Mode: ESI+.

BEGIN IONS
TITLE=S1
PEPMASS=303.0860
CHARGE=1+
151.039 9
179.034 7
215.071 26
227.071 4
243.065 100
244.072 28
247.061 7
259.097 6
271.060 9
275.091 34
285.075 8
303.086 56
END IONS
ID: C16H15O6+; most likely C16H14O6 as [M+H]+. No structure assigned. Class: Benzopyrans. (p = 0.90). RT 343 s.
Assigned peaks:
  303.086 = C16H15O6+ (precursor)
  285.075 = C16H13O5+ loss of H2O
  275.091 = C15H15O5+ loss of CO
  271.060 = C15H11O5+ loss of CH4O
  259.097 = C15H15O4+ loss of CO2
  247.061 = C13H11O5+ loss of C3H4O
  244.072 = C14H12O4+•
  243.065 = C14H11O4+ loss of C2H4O2
  227.071 = C14H11O3+ loss of C2H4O3
  215.071 = C13H11O3+ loss of C3H4O3
  179.034 = C9H7O4+
  151.039 = C8H7O3+

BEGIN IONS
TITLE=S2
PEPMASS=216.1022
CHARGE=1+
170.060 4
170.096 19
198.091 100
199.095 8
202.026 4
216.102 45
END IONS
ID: The ion is C13H14NO2+. (p = 1.00). RT 347 s.
Assigned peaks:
  216.102 = C13H14NO2+ (precursor)
  198.091 = C13H12NO+ loss of H2O
  170.096 = C12H12N+ loss of CH2O2
  170.060 = C11H8NO+ loss of C2H6O

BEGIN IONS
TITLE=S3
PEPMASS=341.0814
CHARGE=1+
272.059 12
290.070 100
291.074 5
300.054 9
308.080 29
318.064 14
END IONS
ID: No confident match or formula. RT 349 s.

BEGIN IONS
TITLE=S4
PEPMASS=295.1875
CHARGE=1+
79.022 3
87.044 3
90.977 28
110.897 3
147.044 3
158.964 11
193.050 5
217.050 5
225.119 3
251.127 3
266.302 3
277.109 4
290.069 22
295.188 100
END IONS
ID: Unknown. RT 346 s.

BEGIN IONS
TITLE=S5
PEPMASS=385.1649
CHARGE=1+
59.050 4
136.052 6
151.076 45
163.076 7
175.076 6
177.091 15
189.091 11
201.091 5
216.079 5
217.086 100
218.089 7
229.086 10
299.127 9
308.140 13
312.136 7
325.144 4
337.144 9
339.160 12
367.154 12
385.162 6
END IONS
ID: The ion is C22H25O6+. (p = 0.99). RT 348 s.
Assigned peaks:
  385.162 = C22H25O6+ (precursor)
  367.154 = C22H23O5+ loss of H2O
  339.160 = C21H23O4+ loss of CH2O2
  337.144 = C21H21O4+ loss of CH4O2
  325.144 = C20H21O4+ loss of C2H4O2
  308.140 = C20H20O3+•
  229.086 = C14H13O3+
  217.086 = C13H13O3+
  201.091 = C13H13O2+
  189.091 = C12H13O2+
  177.091 = C11H13O2+
  175.076 = C11H11O2+
  163.076 = C10H11O2+
  151.076 = C9H11O2+
  59.050 = C3H7O+

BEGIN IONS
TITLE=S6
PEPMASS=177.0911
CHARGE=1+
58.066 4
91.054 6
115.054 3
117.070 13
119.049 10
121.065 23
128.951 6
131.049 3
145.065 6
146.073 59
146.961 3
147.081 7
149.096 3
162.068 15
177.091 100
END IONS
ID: The ion is C11H13O2+. (p = 1.00). RT 345 s.
Assigned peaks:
  177.091 = C11H13O2+ (precursor)
  162.068 = C10H10O2+•
  149.096 = C10H13O+ loss of CO
  147.081 = C10H11O+ loss of CH2O
  146.073 = C10H10O+•
  145.065 = C10H9O+ loss of CH4O
  131.049 = C9H7O+ loss of C2H6O
  121.065 = C8H9O+ loss of C3H4O
  119.049 = C8H7O+ loss of C3H6O
  117.070 = C9H9+ loss of C2H4O2
  115.054 = C9H7+ loss of C2H6O2
  91.054 = C7H7+ loss of C4H6O2

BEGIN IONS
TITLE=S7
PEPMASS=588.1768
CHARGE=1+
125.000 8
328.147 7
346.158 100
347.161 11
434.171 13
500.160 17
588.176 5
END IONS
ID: Unassigned. RT 336 s.

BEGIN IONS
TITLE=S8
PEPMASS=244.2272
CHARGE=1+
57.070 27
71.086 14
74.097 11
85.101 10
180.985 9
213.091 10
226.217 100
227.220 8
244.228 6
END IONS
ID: C14H30NO2+; most likely C14H29NO2 as [M+H]+. No structure assigned. Class: Fatty Acyls. (p = 0.71). RT 341 s.
Assigned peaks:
  244.228 = C14H30NO2+ (precursor)
  226.217 = C14H28NO+ loss of H2O
  85.101 = C6H13+
  74.097 = C4H12N+
  71.086 = C5H11+
  57.070 = C4H9+

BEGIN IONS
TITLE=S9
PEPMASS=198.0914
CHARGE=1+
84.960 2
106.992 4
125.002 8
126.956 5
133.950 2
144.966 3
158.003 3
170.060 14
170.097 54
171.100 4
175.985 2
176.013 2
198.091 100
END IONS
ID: The ion is C13H12NO+. (p = 0.97). RT 349 s.
Assigned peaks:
  198.091 = C13H12NO+ (precursor)
  170.097 = C12H12N+ loss of CO
  170.060 = C11H8NO+ loss of C2H4

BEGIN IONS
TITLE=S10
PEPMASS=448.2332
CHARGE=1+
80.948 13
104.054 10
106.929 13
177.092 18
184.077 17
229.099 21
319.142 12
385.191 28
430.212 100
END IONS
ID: Unknown. RT 347 s.

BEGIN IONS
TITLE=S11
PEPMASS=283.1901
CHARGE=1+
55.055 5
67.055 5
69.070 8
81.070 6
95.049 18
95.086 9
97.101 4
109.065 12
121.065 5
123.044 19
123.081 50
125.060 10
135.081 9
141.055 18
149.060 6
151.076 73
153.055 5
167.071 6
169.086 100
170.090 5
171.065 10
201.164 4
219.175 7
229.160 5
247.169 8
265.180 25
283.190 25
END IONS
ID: The ion is C16H27O4+. (p = 1.00). RT 334 s.
Assigned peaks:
  283.190 = C16H27O4+ (precursor)
  265.180 = C16H25O3+ loss of H2O
  247.169 = C16H23O2+ loss of 2 H2O
  229.160 = C16H21O+ loss of 3 H2O
  219.175 = C15H23O+ loss of CH2O2 + H2O
  201.164 = C15H21+ loss of CH6O4
  171.065 = C8H11O4+
  169.086 = C9H13O3+
  167.071 = C9H11O3+
  153.055 = C8H9O3+
  151.076 = C9H11O2+
  149.060 = C9H9O2+
  141.055 = C7H9O3+
  135.081 = C9H11O+
  125.060 = C7H9O2+
  123.081 = C8H11O+
  123.044 = C7H7O2+
  121.065 = C8H9O+
  109.065 = C7H9O+
  97.101 = C7H13+
  95.086 = C7H11+
  95.049 = C6H7O+
  81.070 = C6H9+
  69.070 = C5H9+
  67.055 = C5H7+
  55.055 = C4H7+

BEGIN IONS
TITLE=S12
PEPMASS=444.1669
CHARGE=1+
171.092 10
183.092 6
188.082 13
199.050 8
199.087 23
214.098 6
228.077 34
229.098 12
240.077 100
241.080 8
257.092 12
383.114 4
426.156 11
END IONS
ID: C24H22N5O4+; most likely C24H21N5O4 as [M+H]+. No structure assigned. Class: Diazanaphthalenes. (p = 0.98). RT 332 s.
Assigned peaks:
  426.156 = C24H20N5O3+ loss of H2O
  383.114 = C22H15N4O3+ loss of C2H7NO
  257.092 = C14H13N2O3+
  240.077 = C13H10N3O2+
  229.098 = C13H13N2O2+
  228.077 = C12H10N3O2+
  214.098 = C12H12N3O+
  199.087 = C12H11N2O+
  199.050 = C11H7N2O2+
  188.082 = C10H10N3O+
  183.092 = C12H11N2+
  171.092 = C11H11N2+

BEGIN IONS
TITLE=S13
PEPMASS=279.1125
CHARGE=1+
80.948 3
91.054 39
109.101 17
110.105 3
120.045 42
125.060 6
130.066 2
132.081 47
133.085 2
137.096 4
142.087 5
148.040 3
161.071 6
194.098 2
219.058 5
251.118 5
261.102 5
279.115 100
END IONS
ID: Tentative: 3-benzylidene-4-methyl-1H-1,4-benzodiazepine-2,5-dione (C17H14N2O2, [M+H]+), c1(C=C2C(=O)Nc3ccccc3C(=O)N2C)ccccc1, or a close isomer. Compound class: Benzodiazepines. RT 340 s.
Assigned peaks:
  279.115 = C17H15N2O2+ (precursor)
  261.102 = C17H13N2O+ loss of H2O
  251.118 = C16H15N2O+ loss of CO
  194.098 = C14H12N+ loss of C3H3NO2
  161.071 = C9H9N2O+
  148.040 = C8H6NO2+
  132.081 = C9H10N+
  130.066 = C9H8N+
  120.045 = C7H6NO+
  91.054 = C7H7+

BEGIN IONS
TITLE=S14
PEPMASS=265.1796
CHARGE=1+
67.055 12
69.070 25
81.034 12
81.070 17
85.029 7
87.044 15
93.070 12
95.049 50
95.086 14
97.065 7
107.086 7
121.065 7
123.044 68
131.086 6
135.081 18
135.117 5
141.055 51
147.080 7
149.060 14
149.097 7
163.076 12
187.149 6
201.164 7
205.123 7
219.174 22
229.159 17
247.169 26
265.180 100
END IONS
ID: The ion is C16H25O3+. (p = 1.00). RT 331 s.
Assigned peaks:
  265.180 = C16H25O3+ (precursor)
  247.169 = C16H23O2+ loss of H2O
  229.159 = C16H21O+ loss of 2 H2O
  219.174 = C15H23O+ loss of CH2O2
  205.123 = C13H17O2+ loss of C3H8O
  201.164 = C15H21+ loss of CH2O2 + H2O
  187.149 = C14H19+ loss of C2H6O3
  163.076 = C10H11O2+
  149.097 = C10H13O+
  149.060 = C9H9O2+
  147.080 = C10H11O+
  141.055 = C7H9O3+
  135.117 = C10H15+
  135.081 = C9H11O+
  131.086 = C10H11+
  123.044 = C7H7O2+
  121.065 = C8H9O+
  107.086 = C8H11+
  97.065 = C6H9O+
  95.086 = C7H11+
  95.049 = C6H7O+
  93.070 = C7H9+
  87.044 = C4H7O2+
  85.029 = C4H5O2+
  81.070 = C6H9+
  81.034 = C5H5O+
  69.070 = C5H9+
  67.055 = C5H7+

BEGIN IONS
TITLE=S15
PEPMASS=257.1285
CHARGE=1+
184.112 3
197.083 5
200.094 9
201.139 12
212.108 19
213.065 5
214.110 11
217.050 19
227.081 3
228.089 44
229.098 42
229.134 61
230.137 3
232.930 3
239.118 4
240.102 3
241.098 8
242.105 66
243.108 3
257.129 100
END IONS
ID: The ion is C15H17N2O2+. (p = 1.00). RT 342 s.
Assigned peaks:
  257.129 = C15H17N2O2+ (precursor)
  242.105 = C14H14N2O2+•
  241.098 = C14H13N2O2+ loss of CH4
  240.102 = C15H14NO2+ loss of NH3
  239.118 = C15H15N2O+ loss of H2O
  229.134 = C14H17N2O+ loss of CO
  229.098 = C13H13N2O2+ loss of C2H4
  228.089 = C13H12N2O2+•
  227.081 = C13H11N2O2+ loss of C2H6
  214.110 = C13H14N2O+•
  213.065 = C12H9N2O2+ loss of C3H8
  212.108 = C14H14NO+ loss of CH3NO
  201.139 = C13H17N2+ loss of C2O2
  200.094 = C12H12N2O+•
  184.112 = C13H14N+ loss of C2H3NO2

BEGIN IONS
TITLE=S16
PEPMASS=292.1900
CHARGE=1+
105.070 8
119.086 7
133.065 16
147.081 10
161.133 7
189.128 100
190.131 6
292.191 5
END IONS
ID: The ion is C17H26NO3+. Class: Pyrrolidines. (p = 1.00). RT 331 s.
Assigned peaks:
  292.191 = C17H26NO3+ (precursor)
  189.128 = C13H17O+
  161.133 = C12H17+
  147.081 = C10H11O+
  133.065 = C9H9O+
  119.086 = C9H11+
  105.070 = C8H9+

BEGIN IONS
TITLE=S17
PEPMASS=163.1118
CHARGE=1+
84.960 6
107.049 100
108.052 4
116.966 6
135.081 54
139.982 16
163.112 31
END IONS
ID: The ion is C11H15O+. (p = 0.99). RT 347 s.
Assigned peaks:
  163.112 = C11H15O+ (precursor)
  135.081 = C9H11O+ loss of C2H4
  107.049 = C7H7O+ loss of C4H8

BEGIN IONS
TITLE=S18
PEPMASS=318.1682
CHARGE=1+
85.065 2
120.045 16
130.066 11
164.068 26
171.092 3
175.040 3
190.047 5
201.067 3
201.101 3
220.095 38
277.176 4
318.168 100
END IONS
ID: C16H25NNaO4+; most likely C16H25NO4 as [M+Na]+. No structure assigned. (p = 0.93). RT 341 s.
Chance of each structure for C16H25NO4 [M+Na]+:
  CCC=C(C)C(O)C(C)C(=O)N1C(=O)OC2CCCCC21 (in silico): 0.14
  not listed: 0.86
Assigned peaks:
  318.168 = C16H25NNaO4+ (precursor)
  220.095 = C10H15NNaO3+ loss of C6H10O
  190.047 = C8H9NNaO3+
  164.068 = C7H11NNaO2+
  130.066 = C9H8N+
  120.045 = C7H6NO+
  85.065 = C5H9O+

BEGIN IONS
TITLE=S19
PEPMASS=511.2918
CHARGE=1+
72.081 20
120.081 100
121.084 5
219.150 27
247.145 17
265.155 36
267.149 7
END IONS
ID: C28H39N4O5+; most likely C28H38N4O5 as [M+H]+. No structure assigned. Class: Polypeptides. (p = 1.00). RT 343 s.
Chance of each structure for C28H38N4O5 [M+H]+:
  CC(C)C(N)C(=O)NC(Cc1ccccc1)C(=O)NC(Cc1ccccc1)C(=O)NC(C(=O)O)C(C)C (in silico): 0.20
  Bilaid A, CC(C)C(NC(=O)C(N)Cc1ccccc1)C(=O)NC(C(=O)NC(Cc1ccccc1)C(=O)O)C(C)C: 0.05
  not listed: 0.75
Assigned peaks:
  267.149 = C17H19N2O+
  265.155 = C14H21N2O3+
  247.145 = C14H19N2O2+
  219.150 = C13H19N2O+
  120.081 = C8H10N+
  72.081 = C4H10N+

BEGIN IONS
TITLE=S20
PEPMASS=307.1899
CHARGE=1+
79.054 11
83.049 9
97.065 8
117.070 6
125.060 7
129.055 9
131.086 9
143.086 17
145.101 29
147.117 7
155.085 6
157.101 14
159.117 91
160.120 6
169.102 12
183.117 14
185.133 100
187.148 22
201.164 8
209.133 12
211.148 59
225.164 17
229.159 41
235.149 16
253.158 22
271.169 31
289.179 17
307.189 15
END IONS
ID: The ion is C18H27O4+. Class: Lactones. (p = 0.93). RT 342 s.
Assigned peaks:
  307.189 = C18H27O4+ (precursor)
  289.179 = C18H25O3+ loss of H2O
  271.169 = C18H23O2+ loss of 2 H2O
  253.158 = C18H21O+ loss of 3 H2O
  235.149 = C18H19+ loss of H8O4
  229.159 = C16H21O+ loss of C2H6O3
  225.164 = C17H21+ loss of CH6O4
  211.148 = C16H19+ loss of C2H8O4
  209.133 = C16H17+ loss of C2H10O4
  201.164 = C15H21+
  187.148 = C14H19+
  185.133 = C14H17+
  159.117 = C12H15+
  157.101 = C12H13+
  155.085 = C12H11+
  147.117 = C11H15+
  145.101 = C11H13+
  143.086 = C11H11+
  131.086 = C10H11+
  129.055 = C6H9O3+
  125.060 = C7H9O2+
  117.070 = C9H9+
  97.065 = C6H9O+
  83.049 = C5H7O+
  79.054 = C6H7+

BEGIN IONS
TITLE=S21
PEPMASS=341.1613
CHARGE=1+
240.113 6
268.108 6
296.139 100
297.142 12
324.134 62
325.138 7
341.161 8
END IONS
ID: Best ion formula, uncertain: C18H21N4O3+. (p = 0.63). RT 335 s.
Assigned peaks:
  341.161 = C18H21N4O3+ (precursor)
  324.134 = C18H18N3O3+ loss of NH3
  296.139 = C17H18N3O2+ loss of CH3NO
  268.108 = C15H14N3O2+ loss of C3H7NO
  240.113 = C14H14N3O+

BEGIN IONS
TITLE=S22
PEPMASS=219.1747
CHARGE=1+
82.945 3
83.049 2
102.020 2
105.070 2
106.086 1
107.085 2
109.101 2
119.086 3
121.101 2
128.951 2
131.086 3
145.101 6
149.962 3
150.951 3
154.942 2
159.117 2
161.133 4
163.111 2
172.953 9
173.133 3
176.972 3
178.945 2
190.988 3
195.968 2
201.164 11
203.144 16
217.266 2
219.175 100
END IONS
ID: The ion is C15H23O+. (p = 1.00). RT 336 s.
Assigned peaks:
  219.175 = C15H23O+ (precursor)
  203.144 = C14H19O+ loss of CH4
  201.164 = C15H21+ loss of H2O
  173.133 = C13H17+ loss of C2H6O
  161.133 = C12H17+ loss of C3H6O
  159.117 = C12H15+ loss of C3H8O
  145.101 = C11H13+ loss of C4H10O
  131.086 = C10H11+ loss of C5H12O
  121.101 = C9H13+ loss of C6H10O
  119.086 = C9H11+
  109.101 = C8H13+
  107.085 = C8H11+
  105.070 = C8H9+
  83.049 = C5H7O+

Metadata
Instrument: Q-Exactive plus
Preparation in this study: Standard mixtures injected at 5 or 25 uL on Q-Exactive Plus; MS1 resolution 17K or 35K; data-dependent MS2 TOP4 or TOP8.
Run details: run type: standard; dose: concentration level 1; material: NIH standard mixture; method: MS1 resolution 35K, TOP4
Project: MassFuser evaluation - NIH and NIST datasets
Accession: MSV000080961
